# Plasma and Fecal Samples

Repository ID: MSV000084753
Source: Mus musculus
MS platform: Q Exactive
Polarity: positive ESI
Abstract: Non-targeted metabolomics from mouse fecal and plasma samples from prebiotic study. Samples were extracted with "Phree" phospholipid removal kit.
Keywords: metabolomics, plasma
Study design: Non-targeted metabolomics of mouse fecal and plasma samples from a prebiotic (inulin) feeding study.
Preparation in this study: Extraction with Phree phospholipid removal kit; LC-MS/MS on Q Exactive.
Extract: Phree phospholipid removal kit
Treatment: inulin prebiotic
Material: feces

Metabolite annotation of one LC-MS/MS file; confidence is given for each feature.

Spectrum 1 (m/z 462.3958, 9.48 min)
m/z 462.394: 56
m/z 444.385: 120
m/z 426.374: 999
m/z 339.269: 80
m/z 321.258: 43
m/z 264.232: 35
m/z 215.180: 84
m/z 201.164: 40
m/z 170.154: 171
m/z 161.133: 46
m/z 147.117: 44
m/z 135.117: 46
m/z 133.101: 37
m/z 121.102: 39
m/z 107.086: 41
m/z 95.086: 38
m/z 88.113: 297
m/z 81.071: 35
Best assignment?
Likely formula C29H51NO3 ([M+H]+, ion C29H52NO3+). Class: Steroids and steroid derivatives. Confidence 0.98.
Assigned peaks: 462.394 = C29H52NO3+ precursor; 444.385 = C29H50NO2+ loss of H2O; 426.374 = C29H48NO+ loss of 2 H2O; 215.180 = C16H23+; 201.164 = C15H21+; 170.154 = C10H20NO+; 161.133 = C12H17+; 147.117 = C11H15+; 135.117 = C10H15+; 107.086 = C8H11+; 88.113 = C5H14N+

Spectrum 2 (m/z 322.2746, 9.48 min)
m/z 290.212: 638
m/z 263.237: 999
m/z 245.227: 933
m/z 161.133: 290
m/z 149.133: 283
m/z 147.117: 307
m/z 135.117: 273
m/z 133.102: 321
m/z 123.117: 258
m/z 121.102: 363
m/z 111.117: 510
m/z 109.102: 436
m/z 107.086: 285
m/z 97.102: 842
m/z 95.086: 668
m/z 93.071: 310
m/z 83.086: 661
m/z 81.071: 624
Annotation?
Ion formula C20H36NO2+; adduct and structure open. Confidence 0.97.
Assigned peaks: 263.237 = C18H31O+ loss of C2H5NO; 245.227 = C18H29+ loss of C2H7NO2; 161.133 = C12H17+ loss of C8H19NO2; 149.133 = C11H17+ loss of C9H19NO2; 147.117 = C11H15+ loss of C9H21NO2; 135.117 = C10H15+ loss of C10H21NO2; 133.102 = C10H13+ loss of C10H23NO2; 123.117 = C9H15+ loss of C11H21NO2; 121.102 = C9H13+; 111.117 = C8H15+; 109.102 = C8H13+; 107.086 = C8H11+; 97.102 = C7H13+; 95.086 = C7H11+; 93.071 = C7H9+; 83.086 = C6H11+; 81.071 = C6H9+

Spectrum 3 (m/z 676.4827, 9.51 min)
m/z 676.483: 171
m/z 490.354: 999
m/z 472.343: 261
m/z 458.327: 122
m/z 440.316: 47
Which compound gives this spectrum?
No annotation.

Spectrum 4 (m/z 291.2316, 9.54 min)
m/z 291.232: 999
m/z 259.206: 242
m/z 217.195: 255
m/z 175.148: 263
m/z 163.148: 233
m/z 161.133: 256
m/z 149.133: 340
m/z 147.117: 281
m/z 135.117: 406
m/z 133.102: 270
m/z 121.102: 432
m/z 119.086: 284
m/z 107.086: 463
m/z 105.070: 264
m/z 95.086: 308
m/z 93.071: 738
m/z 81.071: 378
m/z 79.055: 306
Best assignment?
Ion formula C19H31O2+; adduct and structure open. Class: Fatty Acyls. Confidence 1.00.
Assigned peaks: 291.232 = C19H31O2+ precursor; 259.206 = C18H27O+ loss of CH4O; 217.195 = C16H25+ loss of C3H6O2; 175.148 = C13H19+ loss of C6H12O2; 163.148 = C12H19+ loss of C7H12O2; 161.133 = C12H17+ loss of C7H14O2; 149.133 = C11H17+ loss of C8H14O2; 147.117 = C11H15+ loss of C8H16O2; 135.117 = C10H15+ loss of C9H16O2; 133.102 = C10H13+ loss of C9H18O2; 121.102 = C9H13+ loss of C10H18O2; 119.086 = C9H11+ loss of C10H20O2; 107.086 = C8H11+ loss of C11H20O2; 105.070 = C8H9+ loss of C11H22O2; 95.086 = C7H11+ loss of C12H20O2; 93.071 = C7H9+ loss of C12H22O2; 81.071 = C6H9+; 79.055 = C6H7+

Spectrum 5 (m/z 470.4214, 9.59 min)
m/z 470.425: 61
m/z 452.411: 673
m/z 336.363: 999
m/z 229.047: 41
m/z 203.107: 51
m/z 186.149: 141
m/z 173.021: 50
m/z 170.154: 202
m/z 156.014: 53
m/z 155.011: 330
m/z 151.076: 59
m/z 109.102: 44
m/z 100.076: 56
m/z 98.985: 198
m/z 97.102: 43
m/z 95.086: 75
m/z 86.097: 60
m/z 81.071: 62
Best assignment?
Likely formula C28H55NO4 ([M+H]+, ion C28H56NO4+). Confidence 0.92.
Assigned peaks: 470.425 = C28H56NO4+ precursor; 452.411 = C28H54NO3+ loss of H2O; 336.363 = C23H46N+ loss of C5H10O4; 186.149 = C10H20NO2+; 170.154 = C10H20NO+; 151.076 = C9H11O2+; 109.102 = C8H13+; 100.076 = C5H10NO+; 97.102 = C7H13+; 95.086 = C7H11+; 86.097 = C5H12N+; 81.071 = C6H9+

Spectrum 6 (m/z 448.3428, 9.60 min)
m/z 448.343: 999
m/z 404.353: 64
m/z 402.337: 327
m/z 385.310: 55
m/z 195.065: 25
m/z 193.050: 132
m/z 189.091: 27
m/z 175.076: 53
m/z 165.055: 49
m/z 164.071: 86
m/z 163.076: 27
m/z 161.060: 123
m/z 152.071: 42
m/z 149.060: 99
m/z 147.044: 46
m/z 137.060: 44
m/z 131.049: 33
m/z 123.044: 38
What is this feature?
Ion formula C27H46NO4+; adduct and structure open. Confidence 0.99.
Assigned peaks: 448.343 = C27H46NO4+ precursor; 404.353 = C26H46NO2+ loss of CO2; 402.337 = C26H44NO2+ loss of CH2O2; 385.310 = C26H41O2+ loss of CH5NO2; 195.065 = C10H11O4+; 193.050 = C10H9O4+; 189.091 = C12H13O2+; 175.076 = C11H11O2+; 165.055 = C9H9O3+; 164.071 = C9H10NO2+; 163.076 = C10H11O2+; 161.060 = C10H9O2+; 152.071 = C8H10NO2+; 149.060 = C9H9O2+; 147.044 = C9H7O2+; 137.060 = C8H9O2+; 131.049 = C9H7O+; 123.044 = C7H7O2+

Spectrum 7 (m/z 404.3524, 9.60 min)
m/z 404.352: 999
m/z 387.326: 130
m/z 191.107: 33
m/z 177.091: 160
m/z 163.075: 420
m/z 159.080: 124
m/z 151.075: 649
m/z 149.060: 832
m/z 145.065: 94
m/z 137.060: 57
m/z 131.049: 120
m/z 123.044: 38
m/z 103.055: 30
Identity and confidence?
Ion formula C26H46NO2+; adduct and structure open. Class: Carboxylic acids and derivatives. Confidence 1.00.
Assigned peaks: 404.352 = C26H46NO2+ precursor; 387.326 = C26H43O2+ loss of NH3; 177.091 = C11H13O2+; 163.075 = C10H11O2+; 159.080 = C11H11O+; 151.075 = C9H11O2+; 149.060 = C9H9O2+; 145.065 = C10H9O+; 137.060 = C8H9O2+; 131.049 = C9H7O+; 123.044 = C7H7O2+

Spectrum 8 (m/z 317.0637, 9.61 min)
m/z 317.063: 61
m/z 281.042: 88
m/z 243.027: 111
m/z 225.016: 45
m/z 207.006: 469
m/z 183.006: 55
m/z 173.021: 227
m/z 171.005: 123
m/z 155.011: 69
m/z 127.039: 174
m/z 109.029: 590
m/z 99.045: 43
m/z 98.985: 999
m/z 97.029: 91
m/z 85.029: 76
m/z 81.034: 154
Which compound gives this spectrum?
Ion formula C9H18O10P+; adduct and structure open. Confidence 1.00.
Assigned peaks: 317.063 = C9H18O10P+ precursor; 281.042 = C9H14O8P+ loss of 2 H2O; 243.027 = C6H12O8P+ loss of C3H6O2; 225.016 = C6H10O7P+ loss of C3H8O3; 207.006 = C6H8O6P+ loss of C3H10O4; 183.006 = C4H8O6P+ loss of C5H10O4; 173.021 = C3H10O6P+ loss of C6H8O4; 171.005 = C3H8O6P+ loss of C6H10O4; 155.011 = C3H8O5P+ loss of C6H10O5; 127.039 = C6H7O3+ loss of C3H11O7P; 109.029 = C6H5O2+; 99.045 = C5H7O2+; 98.985 = H4O4P+; 97.029 = C5H5O2+; 85.029 = C4H5O2+; 81.034 = C5H5O+

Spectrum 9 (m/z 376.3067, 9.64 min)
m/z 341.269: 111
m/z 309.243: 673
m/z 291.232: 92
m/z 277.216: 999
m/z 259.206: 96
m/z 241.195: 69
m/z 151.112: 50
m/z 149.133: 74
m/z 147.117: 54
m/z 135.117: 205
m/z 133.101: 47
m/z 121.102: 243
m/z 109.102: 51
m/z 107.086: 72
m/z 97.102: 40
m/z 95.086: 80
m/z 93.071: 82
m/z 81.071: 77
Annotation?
Likely formula C20H38O5 ([M+NH4]+, ion C20H42NO5+). Class: Fatty Acyls. Confidence 0.98.
Assigned peaks: 341.269 = C20H37O4+ loss of H2O + NH3; 309.243 = C19H33O3+ loss of CH9NO2; 291.232 = C19H31O2+ loss of CH11NO3; 277.216 = C18H29O2+ loss of C2H13NO3; 259.206 = C18H27O+ loss of C2H15NO4; 151.112 = C10H15O+; 149.133 = C11H17+; 147.117 = C11H15+; 135.117 = C10H15+; 133.101 = C10H13+; 121.102 = C9H13+; 109.102 = C8H13+; 107.086 = C8H11+; 97.102 = C7H13+; 95.086 = C7H11+; 93.071 = C7H9+; 81.071 = C6H9+

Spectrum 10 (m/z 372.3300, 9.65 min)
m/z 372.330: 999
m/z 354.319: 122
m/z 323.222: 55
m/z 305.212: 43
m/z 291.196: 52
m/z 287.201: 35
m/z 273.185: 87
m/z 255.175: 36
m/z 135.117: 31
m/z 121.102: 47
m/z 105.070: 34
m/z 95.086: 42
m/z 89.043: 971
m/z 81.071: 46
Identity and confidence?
Likely formula C22H45NOS ([M+H]+, ion C22H46NOS+). Confidence 0.94.
Assigned peaks: 372.330 = C22H46NOS+ precursor; 354.319 = C22H44NS+ loss of H2O; 121.102 = C9H13+; 95.086 = C7H11+; 89.043 = C4H9S+; 81.071 = C6H9+

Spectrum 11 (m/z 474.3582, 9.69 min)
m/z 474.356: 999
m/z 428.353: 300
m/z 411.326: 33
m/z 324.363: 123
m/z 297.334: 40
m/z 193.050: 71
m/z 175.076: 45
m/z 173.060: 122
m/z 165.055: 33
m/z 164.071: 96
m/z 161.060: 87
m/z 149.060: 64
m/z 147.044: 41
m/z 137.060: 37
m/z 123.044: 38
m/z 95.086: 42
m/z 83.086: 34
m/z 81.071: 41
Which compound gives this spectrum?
Not annotated.

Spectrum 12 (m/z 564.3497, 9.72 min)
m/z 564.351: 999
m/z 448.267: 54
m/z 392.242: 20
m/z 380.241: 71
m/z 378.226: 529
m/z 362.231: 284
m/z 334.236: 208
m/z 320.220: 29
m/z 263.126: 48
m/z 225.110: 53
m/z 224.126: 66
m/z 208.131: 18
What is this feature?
Not annotated.
